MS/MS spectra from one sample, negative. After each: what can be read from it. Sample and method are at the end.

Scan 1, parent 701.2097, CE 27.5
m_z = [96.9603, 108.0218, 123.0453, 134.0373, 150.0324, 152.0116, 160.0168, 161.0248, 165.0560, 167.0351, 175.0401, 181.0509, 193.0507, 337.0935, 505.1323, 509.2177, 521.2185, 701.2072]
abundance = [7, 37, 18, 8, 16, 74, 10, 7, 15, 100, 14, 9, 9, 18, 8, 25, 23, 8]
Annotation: Ion C34H37O16-, likely [M-H]- of C34H38O16; structure open. Estimated probability 0.98.
Annotated peaks: m/z 108.0218 C6H4O2-•; m/z 123.0453 C7H7O2-; m/z 150.0324 C8H6O3-•; m/z 152.0116 C7H4O4-•; m/z 161.0248 C9H5O3-; m/z 165.0560 C9H9O3-; m/z 167.0351 C8H7O4-; m/z 175.0401 C10H7O3-; m/z 181.0509 C9H9O4-; m/z 193.0507 C10H9O4-; m/z 337.0935 C16H17O8-; m/z 505.1323 C31H21O7-; m/z 509.2177 C29H33O8-; m/z 521.2185 C30H33O8-; m/z 701.2072 C34H37O16- precursor

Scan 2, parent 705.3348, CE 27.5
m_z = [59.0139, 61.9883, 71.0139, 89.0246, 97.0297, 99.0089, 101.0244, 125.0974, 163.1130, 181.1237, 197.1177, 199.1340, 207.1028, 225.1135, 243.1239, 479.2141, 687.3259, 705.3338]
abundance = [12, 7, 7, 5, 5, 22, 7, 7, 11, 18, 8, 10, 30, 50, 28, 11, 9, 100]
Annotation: Ion formula C33H53O16-; adduct and structure open. Estimated probability 0.98.
Annotated peaks: m/z 59.0139 C2H3O2-; m/z 71.0139 C3H3O2-; m/z 89.0246 C3H5O3-; m/z 97.0297 C5H5O2-; m/z 99.0089 C4H3O3-; m/z 101.0244 C4H5O3-; m/z 125.0974 C8H13O-; m/z 163.1130 C11H15O-; m/z 181.1237 C11H17O2-; m/z 197.1177 C11H17O3-; m/z 199.1340 C11H19O3-; m/z 207.1028 C12H15O3-; m/z 225.1135 C12H17O4-; m/z 243.1239 C12H19O5-; m/z 479.2141 C21H35O12-; m/z 687.3259 C33H51O15-; m/z 705.3338 C33H53O16- precursor

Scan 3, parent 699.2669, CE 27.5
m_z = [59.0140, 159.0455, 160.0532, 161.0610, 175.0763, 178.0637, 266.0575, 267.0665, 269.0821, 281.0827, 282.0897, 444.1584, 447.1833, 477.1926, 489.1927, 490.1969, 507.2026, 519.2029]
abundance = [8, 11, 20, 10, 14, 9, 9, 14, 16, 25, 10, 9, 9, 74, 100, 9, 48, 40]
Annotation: Ion C36H43O14-, likely [M-H]- of C36H44O14; structure open. Estimated probability 1.00.
Annotated peaks: m/z 59.0140 C2H3O2-; m/z 159.0455 C10H7O2-; m/z 160.0532 C10H8O2-•; m/z 161.0610 C10H9O2-; m/z 175.0763 C11H11O2-; m/z 267.0665 C16H11O4-; m/z 269.0821 C16H13O4-; m/z 281.0827 C17H13O4-; m/z 447.1833 C27H27O6-; m/z 477.1926 C28H29O7-; m/z 489.1927 C29H29O7-; m/z 507.2026 C29H31O8-; m/z 519.2029 C30H31O8-

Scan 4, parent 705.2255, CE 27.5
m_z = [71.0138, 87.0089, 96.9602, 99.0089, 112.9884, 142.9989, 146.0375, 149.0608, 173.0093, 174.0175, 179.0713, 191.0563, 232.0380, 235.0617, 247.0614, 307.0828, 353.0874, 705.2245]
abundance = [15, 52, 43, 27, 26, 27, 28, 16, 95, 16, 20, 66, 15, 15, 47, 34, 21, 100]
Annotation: C30H41O19- fits the precursor and fragments; [M-H]- of C30H42O19. Structure not assigned.
Annotated peaks: m/z 71.0138 C3H3O2-; m/z 87.0089 C3H3O3-; m/z 99.0089 C4H3O3-; m/z 112.9884 C4HO4-; m/z 142.9989 C5H3O5-; m/z 146.0375 C9H6O2-•; m/z 149.0608 C9H9O2-; m/z 173.0093 C6H5O6-; m/z 174.0175 C6H6O6-•; m/z 179.0713 C10H11O3-; m/z 191.0563 C7H11O6-; m/z 232.0380 C12H8O5-•; m/z 235.0617 C12H11O5-; m/z 247.0614 C13H11O5-; m/z 307.0828 C15H15O7-; m/z 353.0874 C16H17O9-; m/z 705.2245 C30H41O19- precursor

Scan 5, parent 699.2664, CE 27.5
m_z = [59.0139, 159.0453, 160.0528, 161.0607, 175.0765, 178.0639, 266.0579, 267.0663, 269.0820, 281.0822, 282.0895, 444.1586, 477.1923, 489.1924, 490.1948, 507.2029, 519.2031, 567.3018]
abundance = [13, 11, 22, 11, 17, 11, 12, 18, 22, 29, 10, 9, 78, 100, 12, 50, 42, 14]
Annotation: Ion C36H43O14-, likely [M-H]- of C36H44O14; structure open. Likely class: 2-arylbenzofuran flavonoids. Estimated probability 0.99.
Annotated peaks: m/z 59.0139 C2H3O2-; m/z 159.0453 C10H7O2-; m/z 160.0528 C10H8O2-•; m/z 161.0607 C10H9O2-; m/z 175.0765 C11H11O2-; m/z 178.0639 C10H10O3-•; m/z 266.0579 C16H10O4-•; m/z 267.0663 C16H11O4-; m/z 269.0820 C16H13O4-; m/z 281.0822 C17H13O4-; m/z 282.0895 C17H14O4-•; m/z 477.1923 C28H29O7-; m/z 489.1924 C29H29O7-; m/z 507.2029 C29H31O8-; m/z 519.2031 C30H31O8-

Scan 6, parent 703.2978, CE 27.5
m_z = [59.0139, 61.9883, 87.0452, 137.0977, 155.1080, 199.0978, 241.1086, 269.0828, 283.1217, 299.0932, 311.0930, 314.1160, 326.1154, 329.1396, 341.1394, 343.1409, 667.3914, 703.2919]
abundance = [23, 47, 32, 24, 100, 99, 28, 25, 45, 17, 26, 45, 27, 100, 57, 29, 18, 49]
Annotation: Ion formula C36H47O14-; adduct and structure open. Estimated probability 0.96.
Annotated peaks: m/z 59.0139 C2H3O2-; m/z 87.0452 C4H7O2-; m/z 137.0977 C9H13O-; m/z 155.1080 C9H15O2-; m/z 199.0978 C10H15O4-; m/z 241.1086 C12H17O5-; m/z 269.0828 C16H13O4-; m/z 299.0932 C17H15O5-; m/z 311.0930 C18H15O5-; m/z 314.1160 C18H18O5-•; m/z 326.1154 C19H18O5-•; m/z 329.1396 C19H21O5-; m/z 341.1394 C20H21O5-; m/z 343.1409 C16H23O8-; m/z 703.2919 C36H47O14- precursor

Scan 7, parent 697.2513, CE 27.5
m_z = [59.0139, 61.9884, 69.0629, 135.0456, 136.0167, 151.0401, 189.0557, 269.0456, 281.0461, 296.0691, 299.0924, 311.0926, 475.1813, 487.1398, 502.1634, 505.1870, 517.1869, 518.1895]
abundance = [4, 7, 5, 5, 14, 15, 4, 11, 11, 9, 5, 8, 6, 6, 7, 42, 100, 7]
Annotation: Ion C36H41O14-, likely [M-H]- of C36H42O14; structure open. Estimated probability 0.99.
Structure candidates for C36H42O14 [M-H]-, most likely first: COc1cc(C2Oc3c(OC)cc(C4OCC5C(c6ccc(OC7OC(CO)C(O)C(O)C7O)c(OC)c6)OCC45)cc3C2CO)ccc1O (in silico) (0.11); COc1cc(C2Oc3c(OC)cc(C4OCC5C(c6ccc(O)c(OC)c6)OCC45)cc3C2COC2OC(CO)C(O)C(O)C2O)ccc1O (in silico) (0.03); none of these (0.86)
Annotated peaks: m/z 135.0456 C8H7O2-; m/z 136.0167 C7H4O3-•; m/z 151.0401 C8H7O3-; m/z 189.0557 C11H9O3-; m/z 269.0456 C15H9O5-; m/z 281.0461 C16H9O5-; m/z 299.0924 C17H15O5-; m/z 311.0926 C18H15O5-; m/z 475.1813 C21H31O12-; m/z 487.1398 C28H23O8-; m/z 505.1870 C29H29O8-; m/z 517.1869 C30H29O8-

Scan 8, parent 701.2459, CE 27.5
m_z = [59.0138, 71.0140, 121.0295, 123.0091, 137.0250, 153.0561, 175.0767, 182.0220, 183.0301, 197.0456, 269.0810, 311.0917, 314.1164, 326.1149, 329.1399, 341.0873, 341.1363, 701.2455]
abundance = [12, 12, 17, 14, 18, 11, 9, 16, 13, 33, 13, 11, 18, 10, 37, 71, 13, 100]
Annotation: Ion C35H41O15-, likely [M-H]- of C35H42O15; structure open. Estimated probability 1.00.
Structure candidates for C35H42O15 [M-H]-, most likely first: COc1cc(CC2COC(c3ccc(OC4OC(COC(=O)c5cc(OC)c(O)c(OC)c5)C(O)C(O)C4O)c(OC)c3)C2CO)ccc1O (0.08); COc1cc(C2Oc3c(OC)cc(CCCO)cc3C2CO)ccc1OC1OC(COC(=O)c2cc(OC)c(O)c(OC)c2)C(O)C(O)C1O (in silico) (0.05); none of these (0.87)
Annotated peaks: m/z 59.0138 C2H3O2-; m/z 71.0140 C3H3O2-; m/z 121.0295 C7H5O2-; m/z 137.0250 C7H5O3-; m/z 153.0561 C8H9O3-; m/z 175.0767 C11H11O2-; m/z 182.0220 C8H6O5-•; m/z 183.0301 C8H7O5-; m/z 197.0456 C9H9O5-; m/z 269.0810 C16H13O4-; m/z 311.0917 C18H15O5-; m/z 314.1164 C18H18O5-•; m/z 326.1149 C19H18O5-•; m/z 329.1399 C19H21O5-; m/z 341.0873 C15H17O9-; m/z 701.2455 C35H41O15- precursor

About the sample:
Source given for the study: Clematis chinensis
Instrument: Q Exactive
Title: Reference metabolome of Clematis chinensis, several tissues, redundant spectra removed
